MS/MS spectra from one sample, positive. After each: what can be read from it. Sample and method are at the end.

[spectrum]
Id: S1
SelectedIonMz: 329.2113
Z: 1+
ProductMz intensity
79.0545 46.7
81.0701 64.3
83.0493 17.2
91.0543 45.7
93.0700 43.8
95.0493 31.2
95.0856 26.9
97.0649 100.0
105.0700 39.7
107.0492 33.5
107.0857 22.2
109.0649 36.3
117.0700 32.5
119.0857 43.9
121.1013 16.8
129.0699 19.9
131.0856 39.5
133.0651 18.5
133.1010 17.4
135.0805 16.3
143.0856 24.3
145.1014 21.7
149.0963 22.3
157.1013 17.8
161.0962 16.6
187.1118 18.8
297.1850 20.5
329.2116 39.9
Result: Ion formula C21H29O3+; adduct and structure open. Retention time: 637 s.
Annotated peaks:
79.0545 C6H7+
81.0701 C6H9+
83.0493 C5H7O+
91.0543 C7H7+
93.0700 C7H9+
95.0493 C6H7O+
95.0856 C7H11+
97.0649 C6H9O+
105.0700 C8H9+
107.0492 C7H7O+
107.0857 C8H11+
109.0649 C7H9O+
117.0700 C9H9+
119.0857 C9H11+
121.1013 C9H13+
129.0699 C10H9+
131.0856 C10H11+ loss of C11H18O3
133.0651 C9H9O+ loss of C12H20O2
133.1010 C10H13+ loss of C11H16O3
135.0805 C9H11O+ loss of C12H18O2
143.0856 C11H11+ loss of C10H18O3
145.1014 C11H13+ loss of C10H16O3
149.0963 C10H13O+ loss of C11H16O2
157.1013 C12H13+ loss of C9H16O3
161.0962 C11H13O+ loss of C10H16O2
187.1118 C13H15O+ loss of C8H14O2
297.1850 C20H25O2+ loss of CH4O
329.2116 C21H29O3+ precursor

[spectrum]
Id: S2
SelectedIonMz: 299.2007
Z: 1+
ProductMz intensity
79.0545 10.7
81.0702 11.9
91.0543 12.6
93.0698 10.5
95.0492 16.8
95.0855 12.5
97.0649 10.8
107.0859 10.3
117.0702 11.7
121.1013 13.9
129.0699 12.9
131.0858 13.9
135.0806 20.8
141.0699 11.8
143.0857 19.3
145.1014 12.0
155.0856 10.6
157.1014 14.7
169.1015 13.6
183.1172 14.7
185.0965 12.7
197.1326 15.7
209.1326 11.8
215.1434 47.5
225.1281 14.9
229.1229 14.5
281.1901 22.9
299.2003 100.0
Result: Ion formula C20H27O2+; adduct and structure open. Retention time: 637 s.
Annotated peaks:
79.0545 C6H7+
81.0702 C6H9+
91.0543 C7H7+
93.0698 C7H9+
95.0492 C6H7O+
95.0855 C7H11+
97.0649 C6H9O+
107.0859 C8H11+ loss of C12H16O2
117.0702 C9H9+ loss of C11H18O2
121.1013 C9H13+ loss of C11H14O2
129.0699 C10H9+ loss of C10H18O2
131.0858 C10H11+ loss of C10H16O2
135.0806 C9H11O+ loss of C11H16O
141.0699 C11H9+ loss of C9H18O2
143.0857 C11H11+ loss of C9H16O2
145.1014 C11H13+ loss of C9H14O2
155.0856 C12H11+ loss of C8H16O2
157.1014 C12H13+ loss of C8H14O2
169.1015 C13H13+ loss of C7H14O2
183.1172 C14H15+ loss of C6H12O2
185.0965 C13H13O+ loss of C7H14O
197.1326 C15H17+ loss of C5H10O2
209.1326 C16H17+ loss of C4H10O2
215.1434 C15H19O+ loss of C5H8O
225.1281 C16H17O+ loss of C4H10O
229.1229 C15H17O2+ loss of C5H10
281.1901 C20H25O+ loss of H2O
299.2003 C20H27O2+ precursor

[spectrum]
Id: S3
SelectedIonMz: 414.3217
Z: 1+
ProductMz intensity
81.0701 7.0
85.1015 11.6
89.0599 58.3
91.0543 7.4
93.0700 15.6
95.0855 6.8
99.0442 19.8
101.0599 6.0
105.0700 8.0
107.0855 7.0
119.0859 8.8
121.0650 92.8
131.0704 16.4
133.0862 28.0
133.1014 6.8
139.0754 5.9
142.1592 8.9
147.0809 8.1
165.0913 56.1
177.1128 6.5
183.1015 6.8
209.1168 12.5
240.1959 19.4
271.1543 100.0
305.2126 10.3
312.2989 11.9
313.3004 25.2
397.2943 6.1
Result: Ion formula C23H44NO5+; adduct and structure open. Retention time: 640 s.
Annotated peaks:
81.0701 C6H9+
85.1015 C6H13+
91.0543 C7H7+
93.0700 C7H9+
95.0855 C7H11+
99.0442 C5H7O2+
101.0599 C5H9O2+
105.0700 C8H9+
107.0855 C8H11+
119.0859 C9H11+
121.0650 C8H9O+
131.0704 C6H11O3+
133.1014 C10H13+
139.0754 C8H11O2+
147.0809 C10H11O+
165.0913 C10H13O2+
183.1015 C10H15O3+
209.1168 C12H17O3+
240.1959 C14H26NO2+ loss of C9H18O3
271.1543 C14H23O5+ loss of C9H21N
397.2943 C23H41O5+ loss of NH3

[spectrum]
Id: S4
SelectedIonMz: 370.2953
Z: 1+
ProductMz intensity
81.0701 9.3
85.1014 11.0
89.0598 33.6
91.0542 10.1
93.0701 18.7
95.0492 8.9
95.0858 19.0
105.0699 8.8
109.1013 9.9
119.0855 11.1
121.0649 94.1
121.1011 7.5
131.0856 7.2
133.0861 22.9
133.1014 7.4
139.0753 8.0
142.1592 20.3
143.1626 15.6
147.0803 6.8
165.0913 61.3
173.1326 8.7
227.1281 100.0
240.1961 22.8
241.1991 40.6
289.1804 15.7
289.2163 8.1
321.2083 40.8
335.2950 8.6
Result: Ion formula C21H40NO4+; adduct and structure open. Retention time: 642 s.
Annotated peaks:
81.0701 C6H9+
85.1014 C6H13+
91.0542 C7H7+
93.0701 C7H9+
95.0492 C6H7O+
95.0858 C7H11+
105.0699 C8H9+
109.1013 C8H13+
119.0855 C9H11+
121.0649 C8H9O+
121.1011 C9H13+
131.0856 C10H11+
133.1014 C10H13+
139.0753 C8H11O2+
147.0803 C10H11O+
165.0913 C10H13O2+
173.1326 C13H17+ loss of C8H23NO4
227.1281 C12H19O4+ loss of C9H21N
240.1961 C14H26NO2+ loss of C7H14O2
289.2163 C19H29O2+ loss of C2H11NO2

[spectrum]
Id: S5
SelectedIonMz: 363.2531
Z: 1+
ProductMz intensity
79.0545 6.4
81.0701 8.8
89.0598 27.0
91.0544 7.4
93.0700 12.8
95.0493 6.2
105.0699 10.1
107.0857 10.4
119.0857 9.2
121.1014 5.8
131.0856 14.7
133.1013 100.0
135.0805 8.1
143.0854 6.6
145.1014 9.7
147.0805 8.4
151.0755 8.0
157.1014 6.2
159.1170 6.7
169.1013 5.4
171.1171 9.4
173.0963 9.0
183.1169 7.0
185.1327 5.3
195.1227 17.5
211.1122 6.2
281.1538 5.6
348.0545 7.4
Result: Ion C22H35O4+, likely [M+H]+ of C22H34O4; structure open. Retention time: 643 s.
Annotated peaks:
79.0545 C6H7+
81.0701 C6H9+
91.0544 C7H7+
93.0700 C7H9+
95.0493 C6H7O+
105.0699 C8H9+
107.0857 C8H11+
119.0857 C9H11+
121.1014 C9H13+
131.0856 C10H11+
133.1013 C10H13+
135.0805 C9H11O+
143.0854 C11H11+
145.1014 C11H13+
147.0805 C10H11O+
151.0755 C9H11O2+
157.1014 C12H13+
159.1170 C12H15+
169.1013 C13H13+ loss of C9H22O4
171.1171 C13H15+ loss of C9H20O4
173.0963 C12H13O+ loss of C10H22O3
183.1169 C14H15+ loss of C8H20O4
185.1327 C14H17+ loss of C8H18O4

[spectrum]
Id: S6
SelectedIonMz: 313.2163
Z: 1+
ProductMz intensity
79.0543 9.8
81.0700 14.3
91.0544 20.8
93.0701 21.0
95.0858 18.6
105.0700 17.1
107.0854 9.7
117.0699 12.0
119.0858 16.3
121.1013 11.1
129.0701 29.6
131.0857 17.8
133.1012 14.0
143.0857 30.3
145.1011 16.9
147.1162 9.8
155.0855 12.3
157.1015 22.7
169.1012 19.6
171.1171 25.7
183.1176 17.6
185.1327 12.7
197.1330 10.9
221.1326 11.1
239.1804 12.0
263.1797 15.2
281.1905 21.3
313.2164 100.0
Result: Ion formula C21H29O2+; adduct and structure open. Retention time: 650 s.
Annotated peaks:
79.0543 C6H7+
81.0700 C6H9+
91.0544 C7H7+
93.0701 C7H9+
95.0858 C7H11+
105.0700 C8H9+
107.0854 C8H11+
117.0699 C9H9+ loss of C12H20O2
119.0858 C9H11+ loss of C12H18O2
121.1013 C9H13+ loss of C12H16O2
129.0701 C10H9+ loss of C11H20O2
131.0857 C10H11+ loss of C11H18O2
133.1012 C10H13+ loss of C11H16O2
143.0857 C11H11+ loss of C10H18O2
145.1011 C11H13+ loss of C10H16O2
147.1162 C11H15+ loss of C10H14O2
155.0855 C12H11+ loss of C9H18O2
157.1015 C12H13+ loss of C9H16O2
169.1012 C13H13+ loss of C8H16O2
171.1171 C13H15+ loss of C8H14O2
183.1176 C14H15+ loss of C7H14O2
185.1327 C14H17+ loss of C7H12O2
197.1330 C15H17+ loss of C6H12O2
239.1804 C18H23+ loss of C3H6O2
263.1797 C20H23+ loss of CH6O2
281.1905 C20H25O+ loss of CH4O
313.2164 C21H29O2+ precursor

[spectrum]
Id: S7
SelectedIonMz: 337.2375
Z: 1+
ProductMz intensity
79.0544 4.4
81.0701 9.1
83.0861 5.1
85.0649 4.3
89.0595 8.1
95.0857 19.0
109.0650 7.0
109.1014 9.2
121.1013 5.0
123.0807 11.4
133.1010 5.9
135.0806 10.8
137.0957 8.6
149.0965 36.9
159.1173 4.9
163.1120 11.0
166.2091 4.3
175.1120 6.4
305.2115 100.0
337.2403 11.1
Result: Ion formula C20H33O4+; adduct and structure open. Retention time: 652 s.
Annotated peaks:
79.0544 C6H7+
81.0701 C6H9+
83.0861 C6H11+
85.0649 C5H9O+
95.0857 C7H11+
109.0650 C7H9O+
109.1014 C8H13+
121.1013 C9H13+
123.0807 C8H11O+
133.1010 C10H13+
135.0806 C9H11O+
137.0957 C9H13O+
149.0965 C10H13O+ loss of C10H20O3
159.1173 C12H15+ loss of C8H18O4
163.1120 C11H15O+ loss of C9H18O3
175.1120 C12H15O+ loss of C8H18O3
305.2115 C19H29O3+ loss of CH4O
337.2403 C20H33O4+ precursor

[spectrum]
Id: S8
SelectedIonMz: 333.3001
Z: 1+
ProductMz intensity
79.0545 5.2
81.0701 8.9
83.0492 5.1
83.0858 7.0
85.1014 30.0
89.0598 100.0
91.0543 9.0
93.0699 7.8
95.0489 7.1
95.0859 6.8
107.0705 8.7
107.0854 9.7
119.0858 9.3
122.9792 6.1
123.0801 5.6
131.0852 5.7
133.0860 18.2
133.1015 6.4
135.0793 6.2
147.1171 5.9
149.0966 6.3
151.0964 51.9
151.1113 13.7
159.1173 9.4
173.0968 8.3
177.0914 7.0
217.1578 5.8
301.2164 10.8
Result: Ion C19H41O4+, likely [M+H]+ of C19H40O4; structure open. Retention time: 652 s.
Candidates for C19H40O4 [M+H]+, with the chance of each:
51% 2-[2-(2-tridecoxyethoxy)ethoxy]ethanol, CCCCCCCCCCCCCOCCOCCOCCO
49% other
Annotated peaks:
79.0545 C6H7+
81.0701 C6H9+
83.0492 C5H7O+
83.0858 C6H11+
85.1014 C6H13+
91.0543 C7H7+
93.0699 C7H9+
95.0489 C6H7O+
95.0859 C7H11+
107.0705 C4H11O3+
107.0854 C8H11+
119.0858 C9H11+
123.0801 C8H11O+
133.1015 C10H13+
147.1171 C11H15+ loss of C8H26O4
151.0964 C6H15O4+ loss of C13H26
151.1113 C10H15O+ loss of C9H26O3

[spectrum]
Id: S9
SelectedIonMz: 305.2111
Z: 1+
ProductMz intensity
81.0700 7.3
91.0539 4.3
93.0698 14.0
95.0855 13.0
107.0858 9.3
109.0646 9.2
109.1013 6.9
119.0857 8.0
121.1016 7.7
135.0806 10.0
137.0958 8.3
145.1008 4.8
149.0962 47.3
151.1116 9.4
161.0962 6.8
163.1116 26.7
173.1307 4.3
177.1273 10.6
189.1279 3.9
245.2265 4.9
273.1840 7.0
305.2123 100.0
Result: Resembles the [M+H]+ spectrum of 7-ethenyl-1,4a,7-trimethyl-3,4,6,8,8a,9,10,10a-octahydro-2H-phenanthrene-1-carboxylic acid (C=CC1(C)CC=C2C(CCC3C(C)(C(=O)O)CCCC23C)C1, m/z 303.2319); the precursor differs by +O -CH2. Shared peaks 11, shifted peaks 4. Likely C19H28O3, observed as [M+H]+. The scaffold is a hypothesis. Co-elutes with S7, which gives this ion as a fragment: possibly formed in the source. Retention time: 654 s.
Annotated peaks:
81.0700 C6H9+
93.0698 C7H9+
95.0855 C7H11+
107.0858 C8H11+ loss of C11H18O3
109.0646 C7H9O+ loss of C12H20O2
109.1013 C8H13+ loss of C11H16O3
119.0857 C9H11+ loss of C10H18O3
121.1016 C9H13+ loss of C10H16O3
135.0806 C9H11O+ loss of C10H18O2
137.0958 C9H13O+ loss of C10H16O2
145.1008 C11H13+ loss of C8H16O3
149.0962 C10H13O+ loss of C9H16O2
161.0962 C11H13O+ loss of C8H16O2
163.1116 C11H15O+ loss of C8H14O2
189.1279 C13H17O+ loss of C6H12O2
305.2123 C19H29O3+ precursor

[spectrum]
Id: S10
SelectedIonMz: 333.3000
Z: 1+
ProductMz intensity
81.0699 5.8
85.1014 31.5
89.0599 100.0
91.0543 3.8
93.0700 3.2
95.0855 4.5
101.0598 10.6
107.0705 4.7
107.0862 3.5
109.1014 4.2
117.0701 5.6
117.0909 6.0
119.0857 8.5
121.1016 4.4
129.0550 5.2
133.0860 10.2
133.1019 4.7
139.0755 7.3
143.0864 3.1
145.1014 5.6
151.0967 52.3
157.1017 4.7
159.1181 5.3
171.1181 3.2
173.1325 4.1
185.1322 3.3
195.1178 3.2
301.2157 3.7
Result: Ion C19H41O4+, likely [M+H]+ of C19H40O4; structure open. Likely class: Organooxygen compounds. Retention time: 658 s.
Candidates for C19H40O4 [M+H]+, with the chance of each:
51% 2-[2-(2-tridecoxyethoxy)ethoxy]ethanol, CCCCCCCCCCCCCOCCOCCOCCO
49% other
Annotated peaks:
81.0699 C6H9+
85.1014 C6H13+
95.0855 C7H11+
101.0598 C5H9O2+
107.0705 C4H11O3+
109.1014 C8H13+
117.0909 C6H13O2+
119.0857 C9H11+
121.1016 C9H13+
133.1019 C10H13+
151.0967 C6H15O4+ loss of C13H26

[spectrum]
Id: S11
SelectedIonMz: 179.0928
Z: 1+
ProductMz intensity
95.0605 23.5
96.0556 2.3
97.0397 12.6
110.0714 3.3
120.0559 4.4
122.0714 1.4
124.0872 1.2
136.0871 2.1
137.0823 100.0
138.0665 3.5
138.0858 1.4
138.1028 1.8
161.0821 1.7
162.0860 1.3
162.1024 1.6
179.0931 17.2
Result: Ion formula C8H11N4O+; adduct and structure open. Retention time: 684 s.
Annotated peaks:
95.0605 C5H7N2+ loss of C3H4N2O
97.0397 C4H5N2O+ loss of C4H6N2
120.0559 C6H6N3+ loss of C2H5NO
137.0823 C6H9N4+ loss of C2H2O
179.0931 C8H11N4O+ precursor

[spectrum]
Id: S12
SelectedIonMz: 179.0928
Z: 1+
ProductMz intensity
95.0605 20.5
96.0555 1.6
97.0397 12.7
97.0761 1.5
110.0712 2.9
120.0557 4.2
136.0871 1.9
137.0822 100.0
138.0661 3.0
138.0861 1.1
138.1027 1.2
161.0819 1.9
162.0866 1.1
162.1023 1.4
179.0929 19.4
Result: Ion formula C8H11N4O+; adduct and structure open. Retention time: 697 s.
Annotated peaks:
95.0605 C5H7N2+ loss of C3H4N2O
97.0397 C4H5N2O+ loss of C4H6N2
120.0557 C6H6N3+ loss of C2H5NO
137.0822 C6H9N4+ loss of C2H2O
179.0929 C8H11N4O+ precursor

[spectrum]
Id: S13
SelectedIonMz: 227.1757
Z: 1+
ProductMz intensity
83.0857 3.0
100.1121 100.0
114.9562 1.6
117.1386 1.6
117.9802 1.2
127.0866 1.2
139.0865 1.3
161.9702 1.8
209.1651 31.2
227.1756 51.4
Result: Ion formula C12H23N2O2+; adduct and structure open. Retention time: 785 s.
Annotated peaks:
100.1121 C6H14N+ loss of C6H9NO2
209.1651 C12H21N2O+ loss of H2O
227.1756 C12H23N2O2+ precursor

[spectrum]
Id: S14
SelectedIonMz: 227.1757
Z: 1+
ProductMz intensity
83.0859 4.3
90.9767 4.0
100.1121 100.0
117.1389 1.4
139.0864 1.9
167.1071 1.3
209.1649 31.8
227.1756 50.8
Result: Ion formula C12H23N2O2+; adduct and structure open. Retention time: 790 s.
Annotated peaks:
83.0859 C6H11+ loss of C6H12N2O2
100.1121 C6H14N+ loss of C6H9NO2
209.1649 C12H21N2O+ loss of H2O
227.1756 C12H23N2O2+ precursor

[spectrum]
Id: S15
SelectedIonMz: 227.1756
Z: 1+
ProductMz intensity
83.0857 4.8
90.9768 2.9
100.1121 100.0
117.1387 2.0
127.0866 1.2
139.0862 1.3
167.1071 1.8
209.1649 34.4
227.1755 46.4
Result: Ion formula C12H23N2O2+; adduct and structure open. Retention time: 796 s.
Annotated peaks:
83.0857 C6H11+ loss of C6H12N2O2
100.1121 C6H14N+ loss of C6H9NO2
209.1649 C12H21N2O+ loss of H2O
227.1755 C12H23N2O2+ precursor

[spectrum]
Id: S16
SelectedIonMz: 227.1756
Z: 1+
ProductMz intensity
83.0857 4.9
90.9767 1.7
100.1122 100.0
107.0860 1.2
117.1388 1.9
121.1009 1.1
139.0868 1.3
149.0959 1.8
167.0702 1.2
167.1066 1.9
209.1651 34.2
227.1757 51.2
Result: Ion formula C12H23N2O2+; adduct and structure open. Retention time: 801 s.
Annotated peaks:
83.0857 C6H11+ loss of C6H12N2O2
100.1122 C6H14N+ loss of C6H9NO2
209.1651 C12H21N2O+ loss of H2O
227.1757 C12H23N2O2+ precursor

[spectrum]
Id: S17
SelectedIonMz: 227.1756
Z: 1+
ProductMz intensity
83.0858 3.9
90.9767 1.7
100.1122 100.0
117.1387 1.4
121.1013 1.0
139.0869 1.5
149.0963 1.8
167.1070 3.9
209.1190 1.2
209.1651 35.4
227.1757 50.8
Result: Ion formula C12H23N2O2+; adduct and structure open. Retention time: 806 s.
Annotated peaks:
100.1122 C6H14N+ loss of C6H9NO2
209.1651 C12H21N2O+ loss of H2O
227.1757 C12H23N2O2+ precursor

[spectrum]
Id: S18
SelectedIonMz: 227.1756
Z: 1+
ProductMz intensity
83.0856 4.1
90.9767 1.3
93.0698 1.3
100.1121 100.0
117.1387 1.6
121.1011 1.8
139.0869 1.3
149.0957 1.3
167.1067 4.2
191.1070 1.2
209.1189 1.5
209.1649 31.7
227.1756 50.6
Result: Ion formula C12H23N2O2+; adduct and structure open. Retention time: 812 s.
Annotated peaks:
83.0856 C6H11+ loss of C6H12N2O2
100.1121 C6H14N+ loss of C6H9NO2
167.1067 C10H15O2+ loss of C2H8N2
209.1649 C12H21N2O+ loss of H2O
227.1756 C12H23N2O2+ precursor

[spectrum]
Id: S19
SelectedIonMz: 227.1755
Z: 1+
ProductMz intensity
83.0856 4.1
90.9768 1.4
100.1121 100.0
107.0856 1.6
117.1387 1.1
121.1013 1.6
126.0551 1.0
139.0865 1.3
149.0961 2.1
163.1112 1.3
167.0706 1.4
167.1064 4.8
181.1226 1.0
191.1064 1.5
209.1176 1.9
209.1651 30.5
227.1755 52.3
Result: Ion formula C12H23N2O2+; adduct and structure open. Retention time: 817 s.
Annotated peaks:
83.0856 C6H11+ loss of C6H12N2O2
100.1121 C6H14N+ loss of C6H9NO2
167.1064 C10H15O2+ loss of C2H8N2
209.1651 C12H21N2O+ loss of H2O
227.1755 C12H23N2O2+ precursor

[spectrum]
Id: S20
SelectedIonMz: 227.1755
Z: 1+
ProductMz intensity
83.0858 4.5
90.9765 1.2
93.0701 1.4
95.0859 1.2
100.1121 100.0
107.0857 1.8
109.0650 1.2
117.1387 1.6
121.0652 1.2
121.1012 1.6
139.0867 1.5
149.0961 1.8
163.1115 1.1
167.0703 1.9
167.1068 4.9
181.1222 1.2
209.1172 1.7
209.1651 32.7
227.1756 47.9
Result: Ion formula C12H23N2O2+; adduct and structure open. Retention time: 822 s.
Annotated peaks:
83.0858 C6H11+ loss of C6H12N2O2
100.1121 C6H14N+ loss of C6H9NO2
167.1068 C10H15O2+ loss of C2H8N2
209.1651 C12H21N2O+ loss of H2O
227.1756 C12H23N2O2+ precursor

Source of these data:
Source given for the study: Ocean Environmental Samples
Instrument: Q Exactive
Study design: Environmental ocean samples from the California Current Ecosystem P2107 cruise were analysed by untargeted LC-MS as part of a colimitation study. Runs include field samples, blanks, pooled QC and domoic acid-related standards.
Method: Q Exactive
Project: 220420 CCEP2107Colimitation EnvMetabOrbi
Keywords: Ocean
